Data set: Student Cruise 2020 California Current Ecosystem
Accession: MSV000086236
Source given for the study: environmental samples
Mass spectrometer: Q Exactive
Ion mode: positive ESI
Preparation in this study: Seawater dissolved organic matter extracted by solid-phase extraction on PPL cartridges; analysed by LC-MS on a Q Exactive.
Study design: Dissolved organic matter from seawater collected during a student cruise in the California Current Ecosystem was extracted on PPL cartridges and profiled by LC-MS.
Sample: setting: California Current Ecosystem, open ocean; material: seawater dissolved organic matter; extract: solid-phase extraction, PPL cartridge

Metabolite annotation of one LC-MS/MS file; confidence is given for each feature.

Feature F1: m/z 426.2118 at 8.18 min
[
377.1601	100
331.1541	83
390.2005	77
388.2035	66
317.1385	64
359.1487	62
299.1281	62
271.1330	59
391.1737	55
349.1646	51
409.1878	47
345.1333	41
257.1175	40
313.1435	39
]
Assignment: C21H32NO8+; most likely C21H28O8 as [M+NH4]+. No structure assigned. (p = 0.97).
Fragment ions: 409.1878 C21H29O8+ (NH3 lost); 377.1601 C20H25O7+ (CH7NO lost); 349.1646 C19H25O6+ (C2H7NO2 lost); 345.1333 C19H21O6+ (C2H11NO2 lost); 331.1541 C19H23O5+ (C2H9NO3 lost); 317.1385 C18H21O5+; 313.1435 C19H21O4+; 299.1281 C18H19O4+

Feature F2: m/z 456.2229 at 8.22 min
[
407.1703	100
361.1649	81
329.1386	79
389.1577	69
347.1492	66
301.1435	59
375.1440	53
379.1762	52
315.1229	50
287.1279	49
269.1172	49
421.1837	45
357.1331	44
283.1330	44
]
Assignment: C22H34NO9+; most likely C22H30O9 as [M+NH4]+. No structure assigned. (p = 0.99).
Fragment ions: 407.1703 C21H27O8+ (CH7NO lost); 379.1762 C20H27O7+ (C2H7NO2 lost); 375.1440 C20H23O7+ (C2H11NO2 lost); 361.1649 C20H25O6+ (C2H9NO3 lost); 347.1492 C19H23O6+; 329.1386 C19H21O5+

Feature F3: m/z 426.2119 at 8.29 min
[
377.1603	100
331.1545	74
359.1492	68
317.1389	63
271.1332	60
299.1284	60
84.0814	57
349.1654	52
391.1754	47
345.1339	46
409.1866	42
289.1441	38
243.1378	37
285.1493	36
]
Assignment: Ion formula C21H32NO8+; adduct and structure open. (p = 1.00).
Fragment ions: 409.1866 C21H29O8+ (NH3 lost); 391.1754 C21H27O7+ (H2O + NH3 lost); 377.1603 C20H25O7+ (CH7NO lost); 359.1492 C20H23O6+ (CH9NO2 lost); 349.1654 C19H25O6+ (C2H7NO2 lost); 345.1339 C19H21O6+ (C2H11NO2 lost); 331.1545 C19H23O5+ (C2H9NO3 lost); 317.1389 C18H21O5+; 299.1284 C18H19O4+; 289.1441 C17H21O4+; 285.1493 C18H21O3+; 243.1378 C16H19O2+

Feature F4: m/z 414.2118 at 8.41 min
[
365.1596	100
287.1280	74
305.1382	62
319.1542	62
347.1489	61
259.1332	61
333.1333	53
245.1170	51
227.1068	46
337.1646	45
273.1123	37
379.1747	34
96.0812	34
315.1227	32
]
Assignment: Ion formula C20H32NO8+; adduct and structure open. (p = 1.00).
Fragment ions: 365.1596 C19H25O7+ (CH7NO lost); 347.1489 C19H23O6+ (CH9NO2 lost); 337.1646 C18H25O6+ (C2H7NO2 lost); 333.1333 C18H21O6+ (C2H11NO2 lost); 319.1542 C18H23O5+ (C2H9NO3 lost); 315.1227 C18H19O5+ (C2H13NO3 lost); 287.1280 C17H19O4+; 227.1068 C15H15O2+

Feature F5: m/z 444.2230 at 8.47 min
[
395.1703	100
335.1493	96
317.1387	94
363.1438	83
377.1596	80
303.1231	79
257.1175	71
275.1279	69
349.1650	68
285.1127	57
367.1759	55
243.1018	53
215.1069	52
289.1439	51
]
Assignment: C21H34NO9+; most likely C21H30O9 as [M+NH4]+. No structure assigned. (p = 0.99).
Fragment ions: 395.1703 C20H27O8+ (CH7NO lost); 377.1596 C20H25O7+ (CH9NO2 lost); 367.1759 C19H27O7+ (C2H7NO2 lost); 349.1650 C19H25O6+ (C2H9NO3 lost); 335.1493 C18H23O6+; 317.1387 C18H21O5+; 243.1018 C15H15O3+; 215.1069 C14H15O2+

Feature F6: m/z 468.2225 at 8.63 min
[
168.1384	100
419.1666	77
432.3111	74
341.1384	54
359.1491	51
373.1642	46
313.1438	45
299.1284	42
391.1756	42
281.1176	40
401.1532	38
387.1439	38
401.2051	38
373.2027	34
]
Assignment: Ion formula C23H34NO9+; adduct and structure open. (p = 1.00).
Fragment ions: 401.2051 C19H31NO8+•; 391.1756 C21H27O7+ (C2H7NO2 lost); 387.1439 C21H23O7+ (C2H11NO2 lost); 373.2027 C22H29O5+ (CH5NO4 lost); 359.1491 C20H23O6+; 341.1384 C20H21O5+; 168.1384 C10H18NO+

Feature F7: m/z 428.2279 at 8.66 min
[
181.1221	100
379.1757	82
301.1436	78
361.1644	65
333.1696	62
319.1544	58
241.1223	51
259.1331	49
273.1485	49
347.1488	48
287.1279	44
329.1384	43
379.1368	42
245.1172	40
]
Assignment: C21H34NO8+; most likely C21H30O8 as [M+NH4]+. No structure assigned. (p = 0.99).
Fragment ions: 379.1757 C20H27O7+ (CH7NO lost); 333.1696 C19H25O5+ (C2H9NO3 lost); 329.1384 C19H21O5+ (C2H13NO3 lost); 319.1544 C18H23O5+; 301.1436 C18H21O4+; 181.1221 C11H17O2+

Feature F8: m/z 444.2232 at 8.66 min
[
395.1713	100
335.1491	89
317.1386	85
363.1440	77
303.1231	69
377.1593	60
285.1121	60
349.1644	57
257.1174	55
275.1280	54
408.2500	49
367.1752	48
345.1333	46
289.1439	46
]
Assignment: C21H34NO9+; most likely C21H30O9 as [M+NH4]+. No structure assigned. (p = 0.97).
Fragment ions: 395.1713 C20H27O8+ (CH7NO lost); 367.1752 C19H27O7+ (C2H7NO2 lost); 363.1440 C19H23O7+ (C2H11NO2 lost); 345.1333 C19H21O6+ (C2H13NO3 lost); 335.1491 C18H23O6+; 317.1386 C18H21O5+

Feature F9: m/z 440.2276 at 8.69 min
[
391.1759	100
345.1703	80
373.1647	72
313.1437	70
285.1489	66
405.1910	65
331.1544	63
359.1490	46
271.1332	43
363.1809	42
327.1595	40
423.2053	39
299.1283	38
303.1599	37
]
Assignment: C22H34NO8+; most likely C22H30O8 as [M+NH4]+. No structure assigned. (p = 0.98).
Fragment ions: 405.1910 C22H29O7+ (H2O + NH3 lost); 391.1759 C21H27O7+ (CH7NO lost); 373.1647 C21H25O6+ (CH9NO2 lost); 363.1809 C20H27O6+ (C2H7NO2 lost); 359.1490 C20H23O6+ (C2H11NO2 lost); 345.1703 C20H25O5+ (C2H9NO3 lost); 331.1544 C19H23O5+; 327.1595 C20H23O4+; 313.1437 C19H21O4+; 303.1599 C18H23O4+

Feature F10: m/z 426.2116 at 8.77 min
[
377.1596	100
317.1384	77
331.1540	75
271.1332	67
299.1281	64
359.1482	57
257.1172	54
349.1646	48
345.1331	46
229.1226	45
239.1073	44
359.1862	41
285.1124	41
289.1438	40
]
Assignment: C21H32NO8+; most likely C21H28O8 as [M+NH4]+. No structure assigned. (p = 0.98).
Fragment ions: 377.1596 C20H25O7+ (CH7NO lost); 349.1646 C19H25O6+ (C2H7NO2 lost); 331.1540 C19H23O5+ (C2H9NO3 lost); 317.1384 C18H21O5+; 299.1281 C18H19O4+; 289.1438 C17H21O4+; 229.1226 C15H17O2+

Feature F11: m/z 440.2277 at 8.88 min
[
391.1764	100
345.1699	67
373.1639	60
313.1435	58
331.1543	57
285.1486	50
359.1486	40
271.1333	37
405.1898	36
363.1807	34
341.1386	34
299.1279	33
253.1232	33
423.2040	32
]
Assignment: C22H34NO8+; most likely C22H30O8 as [M+NH4]+. No structure assigned. (p = 0.94).
Fragment ions: 391.1764 C21H27O7+ (CH7NO lost); 363.1807 C20H27O6+ (C2H7NO2 lost); 345.1699 C20H25O5+ (C2H9NO3 lost); 341.1386 C20H21O5+ (C2H13NO3 lost); 331.1543 C19H23O5+; 313.1435 C19H21O4+

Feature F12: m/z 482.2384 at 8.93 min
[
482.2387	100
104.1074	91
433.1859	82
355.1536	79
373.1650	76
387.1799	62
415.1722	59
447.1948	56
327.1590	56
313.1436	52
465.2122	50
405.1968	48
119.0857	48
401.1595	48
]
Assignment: Ion formula C24H36NO9+; adduct and structure open. (p = 1.00).
Fragment ions: 482.2387 C24H36NO9+ precursor; 465.2122 C24H33O9+ (NH3 lost); 433.1859 C23H29O8+ (CH7NO lost); 401.1595 C22H25O7+ (C2H11NO2 lost); 373.1650 C21H25O6+; 119.0857 C9H11+

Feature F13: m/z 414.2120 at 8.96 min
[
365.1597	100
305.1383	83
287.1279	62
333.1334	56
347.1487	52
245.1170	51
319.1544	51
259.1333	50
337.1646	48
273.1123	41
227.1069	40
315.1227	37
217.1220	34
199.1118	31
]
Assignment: C20H32NO8+; most likely C20H28O8 as [M+NH4]+. No structure assigned. (p = 0.97).
Fragment ions: 365.1597 C19H25O7+ (CH7NO lost); 337.1646 C18H25O6+ (C2H7NO2 lost); 333.1334 C18H21O6+ (C2H11NO2 lost); 319.1544 C18H23O5+ (C2H9NO3 lost); 315.1227 C18H19O5+ (C2H13NO3 lost); 305.1383 C17H21O5+; 287.1279 C17H19O4+; 227.1069 C15H15O2+; 217.1220 C14H17O2+; 199.1118 C14H15O+

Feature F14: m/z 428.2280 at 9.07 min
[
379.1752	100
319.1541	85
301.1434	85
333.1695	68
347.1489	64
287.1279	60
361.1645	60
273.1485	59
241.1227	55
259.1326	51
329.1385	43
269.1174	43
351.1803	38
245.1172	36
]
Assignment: C21H34NO8+; most likely C21H30O8 as [M+NH4]+. No structure assigned. (p = 0.99).
Fragment ions: 379.1752 C20H27O7+ (CH7NO lost); 351.1803 C19H27O6+ (C2H7NO2 lost); 347.1489 C19H23O6+ (C2H11NO2 lost); 329.1385 C19H21O5+ (C2H13NO3 lost); 319.1541 C18H23O5+; 301.1434 C18H21O4+

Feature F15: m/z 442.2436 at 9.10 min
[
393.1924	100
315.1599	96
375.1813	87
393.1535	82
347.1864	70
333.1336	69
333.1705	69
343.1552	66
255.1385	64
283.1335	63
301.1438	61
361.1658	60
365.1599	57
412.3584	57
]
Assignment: C22H36NO8+; most likely C22H32O8 as [M+NH4]+. No structure assigned. (p = 0.99).
Fragment ions: 393.1924 C21H29O7+ (CH7NO lost); 375.1813 C21H27O6+ (CH9NO2 lost); 365.1599 C19H25O7+ (C3H11NO lost); 361.1658 C20H25O6+ (C2H11NO2 lost); 347.1864 C20H27O5+ (C2H9NO3 lost); 343.1552 C20H23O5+ (C2H13NO3 lost); 333.1705 C19H25O5+; 315.1599 C19H23O4+

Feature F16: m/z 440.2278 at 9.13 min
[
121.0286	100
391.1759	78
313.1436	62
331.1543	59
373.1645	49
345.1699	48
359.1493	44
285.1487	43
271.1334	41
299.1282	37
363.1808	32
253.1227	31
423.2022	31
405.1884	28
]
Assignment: C22H34NO8+; most likely C22H30O8 as [M+NH4]+. No structure assigned. (p = 0.98).
Fragment ions: 423.2022 C22H31O8+ (NH3 lost); 391.1759 C21H27O7+ (CH7NO lost); 363.1808 C20H27O6+ (C2H7NO2 lost); 359.1493 C20H23O6+ (C2H11NO2 lost); 345.1699 C20H25O5+ (C2H9NO3 lost); 331.1543 C19H23O5+; 313.1436 C19H21O4+; 121.0286 C7H5O2+

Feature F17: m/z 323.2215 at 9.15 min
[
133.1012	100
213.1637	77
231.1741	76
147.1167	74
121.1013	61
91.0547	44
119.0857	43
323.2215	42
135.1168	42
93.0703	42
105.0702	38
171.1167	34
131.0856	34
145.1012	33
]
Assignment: Ion formula C19H31O4+; adduct and structure open. (p = 1.00).
Fragment ions: 323.2215 C19H31O4+ precursor; 231.1741 C16H23O+ (C3H8O3 lost); 213.1637 C16H21+; 171.1167 C13H15+; 147.1167 C11H15+; 145.1012 C11H13+; 135.1168 C10H15+; 133.1012 C10H13+; 131.0856 C10H11+; 121.1013 C9H13+; 119.0857 C9H11+; 105.0702 C8H9+; 93.0703 C7H9+; 91.0547 C7H7+

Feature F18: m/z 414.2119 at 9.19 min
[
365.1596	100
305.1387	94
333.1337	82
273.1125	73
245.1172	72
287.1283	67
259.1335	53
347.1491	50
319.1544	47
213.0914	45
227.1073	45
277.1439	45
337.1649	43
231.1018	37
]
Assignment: C20H32NO8+; most likely C20H28O8 as [M+NH4]+. No structure assigned. (p = 0.98).
Fragment ions: 365.1596 C19H25O7+ (CH7NO lost); 347.1491 C19H23O6+ (CH9NO2 lost); 337.1649 C18H25O6+ (C2H7NO2 lost); 333.1337 C18H21O6+ (C2H11NO2 lost); 319.1544 C18H23O5+ (C2H9NO3 lost); 305.1387 C17H21O5+; 287.1283 C17H19O4+; 277.1439 C16H21O4+; 227.1073 C15H15O2+; 213.0914 C14H13O2+

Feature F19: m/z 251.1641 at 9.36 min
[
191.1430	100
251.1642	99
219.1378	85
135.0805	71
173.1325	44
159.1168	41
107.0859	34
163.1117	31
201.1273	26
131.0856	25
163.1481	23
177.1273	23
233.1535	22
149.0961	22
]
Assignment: C15H23O3+; most likely C15H22O3 as [M+H]+. No structure assigned. (p = 0.97).
Fragment ions: 251.1642 C15H23O3+ precursor; 233.1535 C15H21O2+ (H2O lost); 219.1378 C14H19O2+ (CH4O lost); 201.1273 C14H17O+ (CH6O2 lost); 191.1430 C13H19O+ (C2H4O2 lost); 177.1273 C12H17O+ (C3H6O2 lost); 173.1325 C13H17+ (C2H6O3 lost); 163.1481 C12H19+ (C3H4O3 lost); 163.1117 C11H15O+ (C4H8O2 lost); 159.1168 C12H15+ (C3H8O3 lost); 149.0961 C10H13O+; 135.0805 C9H11O+; 131.0856 C10H11+; 107.0859 C8H11+

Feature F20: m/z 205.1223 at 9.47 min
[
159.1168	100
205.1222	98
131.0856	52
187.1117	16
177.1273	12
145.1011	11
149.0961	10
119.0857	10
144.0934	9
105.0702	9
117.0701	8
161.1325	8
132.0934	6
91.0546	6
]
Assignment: Ion formula C13H17O2+; adduct and structure open. (p = 1.00).
Fragment ions: 205.1222 C13H17O2+ precursor; 187.1117 C13H15O+ (H2O lost); 177.1273 C12H17O+ (CO lost); 161.1325 C12H17+ (CO2 lost); 159.1168 C12H15+ (CH2O2 lost); 149.0961 C10H13O+ (C3H4O lost); 145.1011 C11H13+ (C2H4O2 lost); 131.0856 C10H11+ (C3H6O2 lost); 119.0857 C9H11+ (C4H6O2 lost); 117.0701 C9H9+ (C4H8O2 lost); 105.0702 C8H9+; 91.0546 C7H7+

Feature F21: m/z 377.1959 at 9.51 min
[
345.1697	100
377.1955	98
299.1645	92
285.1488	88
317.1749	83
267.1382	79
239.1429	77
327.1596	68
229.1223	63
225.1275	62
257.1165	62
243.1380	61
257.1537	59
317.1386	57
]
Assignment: Ion formula C21H29O6+; adduct and structure open. (p = 1.00).
Fragment ions: 377.1955 C21H29O6+ precursor; 345.1697 C20H25O5+ (CH4O lost); 327.1596 C20H23O4+ (CH6O2 lost); 317.1749 C19H25O4+ (C2H4O2 lost); 317.1386 C18H21O5+ (C3H8O lost); 299.1645 C19H23O3+ (C2H6O3 lost); 285.1488 C18H21O3+ (C3H8O3 lost); 267.1382 C18H19O2+; 257.1537 C17H21O2+; 243.1380 C16H19O2+; 239.1429 C17H19O+; 229.1223 C15H17O2+; 225.1275 C16H17O+

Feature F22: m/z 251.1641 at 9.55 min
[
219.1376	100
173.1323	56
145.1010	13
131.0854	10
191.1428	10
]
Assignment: C15H23O3+; most likely C15H22O3 as [M+H]+. No structure assigned. (p = 0.96).
Ranked candidates for C15H22O3 [M+H]+: C=C1C2CCC(C)(C)C1CCC(=O)C2C(=O)OC, p=0.06; 3-(2-adamantyl)-2-(methoxymethyl)prop-2-enoic acid, COCC(=CC1C2CC3CC(C2)CC1C3)C(=O)O, p=0.04; not listed, p=0.90
Fragment ions: 219.1376 C14H19O2+ (CH4O lost); 191.1428 C13H19O+ (C2H4O2 lost); 173.1323 C13H17+ (C2H6O3 lost); 145.1010 C11H13+; 131.0854 C10H11+

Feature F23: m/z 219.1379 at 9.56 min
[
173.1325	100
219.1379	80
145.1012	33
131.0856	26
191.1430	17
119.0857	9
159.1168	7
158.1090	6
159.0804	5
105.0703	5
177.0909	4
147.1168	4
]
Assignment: Ion formula C14H19O2+; adduct and structure open. (p = 1.00).
Fragment ions: 219.1379 C14H19O2+ precursor; 191.1430 C13H19O+ (CO lost); 177.0909 C11H13O2+ (C3H6 lost); 173.1325 C13H17+ (CH2O2 lost); 159.1168 C12H15+ (C2H4O2 lost); 159.0804 C11H11O+ (C3H8O lost); 147.1168 C11H15+ (C3H4O2 lost); 145.1012 C11H13+ (C3H6O2 lost); 131.0856 C10H11+ (C4H8O2 lost); 119.0857 C9H11+; 105.0703 C8H9+

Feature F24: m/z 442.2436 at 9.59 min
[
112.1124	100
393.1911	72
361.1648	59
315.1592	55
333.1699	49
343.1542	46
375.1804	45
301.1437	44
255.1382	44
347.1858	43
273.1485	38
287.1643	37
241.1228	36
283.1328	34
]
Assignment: Ion formula C22H36NO8+; adduct and structure open. (p = 0.99).
Fragment ions: 393.1911 C21H29O7+ (CH7NO lost); 375.1804 C21H27O6+ (CH9NO2 lost); 361.1648 C20H25O6+ (C2H11NO2 lost); 347.1858 C20H27O5+ (C2H9NO3 lost); 343.1542 C20H23O5+ (C2H13NO3 lost); 333.1699 C19H25O5+; 315.1592 C19H23O4+; 241.1228 C16H17O2+

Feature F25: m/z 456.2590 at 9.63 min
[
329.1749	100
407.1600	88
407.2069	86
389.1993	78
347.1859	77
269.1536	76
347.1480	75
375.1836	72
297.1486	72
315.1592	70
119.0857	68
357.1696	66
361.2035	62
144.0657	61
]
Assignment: Ion formula C23H38NO8+; adduct and structure open. (p = 0.99).
Fragment ions: 407.2069 C22H31O7+ (CH7NO lost); 357.1696 C21H25O5+ (C2H13NO3 lost); 347.1859 C20H27O5+; 329.1749 C20H25O4+; 119.0857 C9H11+

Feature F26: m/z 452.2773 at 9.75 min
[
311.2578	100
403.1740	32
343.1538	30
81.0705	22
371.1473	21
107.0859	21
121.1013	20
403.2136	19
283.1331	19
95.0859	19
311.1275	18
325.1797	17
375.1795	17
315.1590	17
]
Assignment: Lipid: LPE 16:1 (C21H42NO7P, [M+H]+). The chain is known only by its carbons and double bonds.
Fragment ions: 121.1013 C9H13+; 107.0859 C8H11+; 95.0859 C7H11+; 81.0705 C6H9+

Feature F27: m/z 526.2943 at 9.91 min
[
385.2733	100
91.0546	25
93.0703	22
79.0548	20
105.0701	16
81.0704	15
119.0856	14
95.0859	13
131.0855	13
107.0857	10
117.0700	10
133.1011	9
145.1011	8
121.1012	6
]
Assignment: lysophosphatidylethanolamine; LPE 22:6; C27H44NO7P; [M+H]+. Double-bond position and branching are not determined.
Fragment ions: 145.1011 C11H13+; 133.1011 C10H13+; 131.0855 C10H11+; 121.1012 C9H13+; 119.0856 C9H11+; 117.0700 C9H9+; 107.0857 C8H11+; 105.0701 C8H9+; 95.0859 C7H11+; 93.0703 C7H9+; 91.0546 C7H7+; 81.0704 C6H9+; 79.0548 C6H7+

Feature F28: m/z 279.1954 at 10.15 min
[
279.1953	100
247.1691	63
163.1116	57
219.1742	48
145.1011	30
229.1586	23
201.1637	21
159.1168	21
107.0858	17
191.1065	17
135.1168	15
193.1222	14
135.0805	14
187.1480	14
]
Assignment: Ion formula C17H27O3+; adduct and structure open. (p = 1.00).
Fragment ions: 279.1953 C17H27O3+ precursor; 247.1691 C16H23O2+ (CH4O lost); 229.1586 C16H21O+ (CH6O2 lost); 219.1742 C15H23O+ (C2H4O2 lost); 201.1637 C15H21+ (C2H6O3 lost); 193.1222 C12H17O2+ (C5H10O lost); 191.1065 C12H15O2+ (C5H12O lost); 187.1480 C14H19+ (C3H8O3 lost); 163.1116 C11H15O+; 159.1168 C12H15+; 145.1011 C11H13+; 135.1168 C10H15+; 135.0805 C9H11O+; 107.0858 C8H11+

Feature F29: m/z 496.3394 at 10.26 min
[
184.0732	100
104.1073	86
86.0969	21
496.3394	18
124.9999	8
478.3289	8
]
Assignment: [M+H]+ of LPC 16:0, C24H50NO7P (rule-based lipid annotation). Branching and the place of the chain on the backbone are not determined.
Fragment ions: 496.3394 C24H51NO7P+ precursor; 184.0732 C5H15NO4P+; 124.9999 C2H6O4P+; 104.1073 C5H14NO+; 86.0969 C5H12N+

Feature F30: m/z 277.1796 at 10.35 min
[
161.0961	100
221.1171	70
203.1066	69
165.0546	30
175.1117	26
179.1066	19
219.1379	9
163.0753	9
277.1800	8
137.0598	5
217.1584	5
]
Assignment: Ion formula C17H25O3+; adduct and structure open. (p = 1.00).
Ranked candidates for C17H24O3 [M+H]+: CC(C)(C)C1=CC(=CC(=O)CO)C=C(C(C)(C)C)C1=O, p=0.10; not listed, p=0.90
Fragment ions: 277.1800 C17H25O3+ precursor; 221.1171 C13H17O3+ (C4H8 lost); 219.1379 C14H19O2+ (C3H6O lost); 217.1584 C15H21O+ (C2H4O2 lost); 203.1066 C13H15O2+ (C4H10O lost); 179.1066 C11H15O2+ (C6H10O lost); 175.1117 C12H15O+; 165.0546 C9H9O3+; 163.0753 C10H11O2+; 161.0961 C11H13O+; 137.0598 C8H9O2+
